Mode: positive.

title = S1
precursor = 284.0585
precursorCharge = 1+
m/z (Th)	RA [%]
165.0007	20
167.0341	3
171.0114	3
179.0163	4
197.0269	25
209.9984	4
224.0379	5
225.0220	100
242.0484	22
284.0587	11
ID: Best ion formula, uncertain: C12H14NO5S+. Likely class: Carboxylic acids and derivatives. Estimated probability 0.87. RT 1.9 min.
Annotated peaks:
  284.0587: C12H14NO5S+ precursor
  242.0484: C10H12NO4S+ (C2H2O lost)
  225.0220: C10H9O4S+ (C2H5NO lost)
  224.0379: C10H10NO3S+ (C2H4O2 lost)
  197.0269: C9H9O3S+ (C3H5NO2 lost)
  165.0007: C8H5O2S+

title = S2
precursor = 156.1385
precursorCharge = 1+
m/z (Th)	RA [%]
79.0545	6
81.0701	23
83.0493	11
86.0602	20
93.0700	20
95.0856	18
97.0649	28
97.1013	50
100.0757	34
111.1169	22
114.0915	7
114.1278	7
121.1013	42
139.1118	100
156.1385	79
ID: Ion formula C9H18NO+; adduct and structure open. Estimated probability 1.00. RT 2.0 min.
Annotated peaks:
  156.1385: C9H18NO+ precursor
  139.1118: C9H15O+ (NH3 lost)
  121.1013: C9H13+ (H2O + NH3 lost)
  114.1278: C7H16N+ (C2H2O lost)
  114.0915: C6H12NO+ (C3H6 lost)
  111.1169: C8H15+ (CH3NO lost)
  100.0757: C5H10NO+ (C4H8 lost)
  97.1013: C7H13+ (C2H5NO lost)
  97.0649: C6H9O+ (C3H9N lost)
  95.0856: C7H11+ (C2H7NO lost)
  93.0700: C7H9+ (C2H9NO lost)
  86.0602: C4H8NO+ (C5H10 lost)
  83.0493: C5H7O+ (C4H11N lost)
  81.0701: C6H9+ (C3H9NO lost)
  79.0545: C6H7+ (C3H11NO lost)

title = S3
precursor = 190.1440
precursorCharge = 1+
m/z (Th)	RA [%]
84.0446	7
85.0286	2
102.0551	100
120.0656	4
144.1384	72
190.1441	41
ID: C9H20NO3+; most likely C9H19NO3 as [M+H]+. No structure assigned. Likely class: Carboxylic acids and derivatives. Estimated probability 0.99. RT 2.0 min.
Annotated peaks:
  190.1441: C9H20NO3+ precursor
  144.1384: C8H18NO+ (CH2O2 lost)
  102.0551: C4H8NO2+ (C5H12O lost)
  84.0446: C4H6NO+

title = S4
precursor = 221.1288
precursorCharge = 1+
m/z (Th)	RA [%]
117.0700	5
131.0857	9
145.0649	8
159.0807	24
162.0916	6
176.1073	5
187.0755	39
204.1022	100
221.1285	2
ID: Ion formula C12H17N2O2+; adduct and structure open. Estimated probability 0.98. RT 2.0 min.
Annotated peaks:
  221.1285: C12H17N2O2+ precursor
  204.1022: C12H14NO2+ (NH3 lost)
  176.1073: C11H14NO+ (CH3NO lost)
  162.0916: C10H12NO+ (C2H5NO lost)
  159.0807: C11H11O+ (CH6N2O lost)
  145.0649: C10H9O+ (C2H8N2O lost)
  131.0857: C10H11+ (C2H6N2O2 lost)
  117.0700: C9H9+

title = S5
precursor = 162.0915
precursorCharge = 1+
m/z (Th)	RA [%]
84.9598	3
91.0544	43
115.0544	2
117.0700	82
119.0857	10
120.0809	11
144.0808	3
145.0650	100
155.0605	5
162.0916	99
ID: Ion formula C10H12NO+; adduct and structure open. Estimated probability 0.99. RT 2.0 min.
Annotated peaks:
  162.0916: C10H12NO+ precursor
  145.0650: C10H9O+ (NH3 lost)
  120.0809: C8H10N+ (C2H2O lost)
  119.0857: C9H11+ (HNCO lost)
  117.0700: C9H9+ (CH3NO lost)
  91.0544: C7H7+ (C3H5NO lost)

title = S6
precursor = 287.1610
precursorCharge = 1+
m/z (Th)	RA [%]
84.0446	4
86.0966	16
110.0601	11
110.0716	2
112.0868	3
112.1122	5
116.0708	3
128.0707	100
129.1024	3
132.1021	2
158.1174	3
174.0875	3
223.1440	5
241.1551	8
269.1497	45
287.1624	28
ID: C13H23N2O5+; most likely C13H22N2O5 as [M+H]+. No structure assigned. Likely class: Carboxylic acids and derivatives. Estimated probability 0.72. RT 2.0 min.
Annotated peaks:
  287.1624: C13H23N2O5+ precursor
  269.1497: C13H21N2O4+ (H2O lost)
  241.1551: C12H21N2O3+ (CH2O2 lost)
  223.1440: C12H19N2O2+ (CH2O2 + H2O lost)
  128.0707: C6H10NO2+
  112.1122: C7H14N+
  110.0601: C6H8NO+
  86.0966: C5H12N+

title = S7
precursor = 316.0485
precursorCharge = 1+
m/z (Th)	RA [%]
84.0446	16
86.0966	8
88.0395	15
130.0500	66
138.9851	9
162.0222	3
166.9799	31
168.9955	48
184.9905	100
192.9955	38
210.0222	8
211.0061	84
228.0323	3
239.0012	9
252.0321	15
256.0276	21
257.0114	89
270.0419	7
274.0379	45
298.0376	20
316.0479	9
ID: C12H14NO7S+; most likely C12H13NO7S as [M+H]+. No structure assigned. Estimated probability 0.99. RT 2.0 min.
Annotated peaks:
  316.0479: C12H14NO7S+ precursor
  298.0376: C12H12NO6S+ (H2O lost)
  274.0379: C10H12NO6S+ (C2H2O lost)
  270.0419: C11H12NO5S+ (CH2O2 lost)
  257.0114: C10H9O6S+ (C2H5NO lost)
  256.0276: C10H10NO5S+ (C2H4O2 lost)
  252.0321: C11H10NO4S+ (CH2O2 + H2O lost)
  239.0012: C10H7O5S+ (C2H7NO2 lost)
  211.0061: C9H7O4S+
  210.0222: C9H8NO3S+
  192.9955: C9H5O3S+
  184.9905: C7H5O4S+
  168.9955: C7H5O3S+
  130.0500: C5H8NO3+
  88.0395: C3H6NO2+
  84.0446: C4H6NO+

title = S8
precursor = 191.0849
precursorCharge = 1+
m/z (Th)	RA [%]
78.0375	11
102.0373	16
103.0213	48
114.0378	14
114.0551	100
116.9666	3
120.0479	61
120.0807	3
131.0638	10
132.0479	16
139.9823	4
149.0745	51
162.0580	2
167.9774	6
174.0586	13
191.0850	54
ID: Ion formula C7H15N2O2S+; adduct and structure open. Estimated probability 1.00. RT 2.0 min.
Annotated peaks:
  191.0850: C7H15N2O2S+ precursor
  174.0586: C7H12NO2S+ (NH3 lost)
  149.0745: C5H13N2OS+ (C2H2O lost)
  132.0479: C5H10NOS+ (C2H5NO lost)
  131.0638: C5H11N2S+ (C2H4O2 lost)
  120.0479: C4H10NOS+ (C3H5NO lost)
  114.0551: C5H8NO2+ (C2H7NS lost)
  114.0378: C5H8NS+ (C2H7NO2 lost)
  103.0213: C4H7OS+ (C3H8N2O lost)
  102.0373: C4H8NS+ (C3H7NO2 lost)
  78.0375: C2H8NS+

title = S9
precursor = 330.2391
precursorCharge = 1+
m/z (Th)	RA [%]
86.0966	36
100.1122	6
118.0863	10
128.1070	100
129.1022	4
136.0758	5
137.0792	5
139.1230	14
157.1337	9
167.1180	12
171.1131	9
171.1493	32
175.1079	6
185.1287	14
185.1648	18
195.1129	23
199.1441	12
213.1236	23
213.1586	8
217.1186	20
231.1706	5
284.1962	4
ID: C16H32N3O4+; most likely C16H31N3O4 as [M+H]+. No structure assigned. Estimated probability 0.97. RT 2.1 min.
Annotated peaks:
  284.1962: C14H26N3O3+ (C2H6O lost)
  231.1706: C11H23N2O3+ (C5H9NO lost)
  217.1186: C9H17N2O4+
  213.1236: C10H17N2O3+
  199.1441: C10H19N2O2+
  185.1648: C10H21N2O+
  185.1287: C9H17N2O2+
  175.1079: C7H15N2O3+
  171.1493: C9H19N2O+
  171.1131: C8H15N2O2+
  167.1180: C9H15N2O+
  157.1337: C8H17N2O+
  139.1230: C8H15N2+
  136.0758: C8H10NO+
  129.1022: C6H13N2O+
  128.1070: C7H14NO+
  118.0863: C5H12NO2+
  100.1122: C6H14N+
  86.0966: C5H12N+

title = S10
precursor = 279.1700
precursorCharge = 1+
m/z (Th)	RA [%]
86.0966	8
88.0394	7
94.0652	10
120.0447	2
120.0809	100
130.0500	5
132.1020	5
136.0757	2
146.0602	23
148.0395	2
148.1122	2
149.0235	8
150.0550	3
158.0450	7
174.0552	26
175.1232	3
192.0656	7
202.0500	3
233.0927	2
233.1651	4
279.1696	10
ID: C15H23N2O3+; most likely C15H22N2O3 as [M+H]+. No structure assigned. Estimated probability 0.99. RT 2.1 min.
Annotated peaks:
  279.1696: C15H23N2O3+ precursor
  233.1651: C14H21N2O+ (CH2O2 lost)
  192.0656: C10H10NO3+ (C5H13N lost)
  149.0235: C8H5O3+
  146.0602: C9H8NO+
  132.1020: C6H14NO2+
  130.0500: C5H8NO3+
  120.0809: C8H10N+
  94.0652: C6H8N+
  88.0394: C3H6NO2+
  86.0966: C5H12N+

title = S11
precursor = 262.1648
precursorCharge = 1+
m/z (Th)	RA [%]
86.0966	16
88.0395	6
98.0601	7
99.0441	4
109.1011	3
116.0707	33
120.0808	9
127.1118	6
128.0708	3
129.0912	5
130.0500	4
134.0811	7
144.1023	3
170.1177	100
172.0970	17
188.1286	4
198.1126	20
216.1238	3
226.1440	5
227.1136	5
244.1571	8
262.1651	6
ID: Ion formula C12H24NO5+; adduct and structure open. Estimated probability 0.99. RT 2.1 min.
Annotated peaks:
  262.1651: C12H24NO5+ precursor
  226.1440: C12H20NO3+ (2 H2O lost)
  198.1126: C10H16NO3+ (C2H8O2 lost)
  172.0970: C8H14NO3+ (C4H10O2 lost)
  170.1177: C9H16NO2+ (C3H8O3 lost)
  134.0811: C5H12NO3+
  130.0500: C5H8NO3+
  129.0912: C7H13O2+
  127.1118: C8H15O+
  120.0808: C8H10N+
  116.0707: C5H10NO2+
  98.0601: C5H8NO+
  88.0395: C3H6NO2+
  86.0966: C5H12N+

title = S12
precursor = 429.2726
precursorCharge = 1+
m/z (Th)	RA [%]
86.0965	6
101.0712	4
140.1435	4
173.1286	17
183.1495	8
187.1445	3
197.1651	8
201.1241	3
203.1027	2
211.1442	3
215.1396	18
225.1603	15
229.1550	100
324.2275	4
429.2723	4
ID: C20H37N4O6+; most likely C20H36N4O6 as [M+H]+. No structure assigned. Estimated probability 0.95. RT 2.1 min.
Chance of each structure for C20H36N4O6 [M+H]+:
  CCC(C)C(NC(=O)C1CCCN1C(=O)C(NC(=O)C(N)C(C)O)C(C)C)C(=O)O (in silico) (7%)
  CC(C)CC(NC(=O)C1CCCN1C(=O)C(NC(=O)C(N)C(C)O)C(C)C)C(=O)O (in silico) (6%)
  something else (87%)
Annotated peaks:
  429.2723: C20H37N4O6+ precursor
  324.2275: C17H30N3O3+
  229.1550: C11H21N2O3+
  225.1603: C12H21N2O2+
  215.1396: C10H19N2O3+
  197.1651: C11H21N2O+
  183.1495: C10H19N2O+
  173.1286: C8H17N2O2+
  140.1435: C9H18N+
  86.0965: C5H12N+

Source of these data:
Organism: Amycolatopsis
MS platform: Q-Exactive
Study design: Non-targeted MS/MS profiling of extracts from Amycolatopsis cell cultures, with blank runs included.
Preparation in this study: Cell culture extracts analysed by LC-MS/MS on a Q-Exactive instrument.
Method: Q-Exactive LC-MS/MS
Material: cell culture extract
Data set: Amycolatopsis Extracts
Tags: Amycolatopsis, LC-MS/MS, extracts
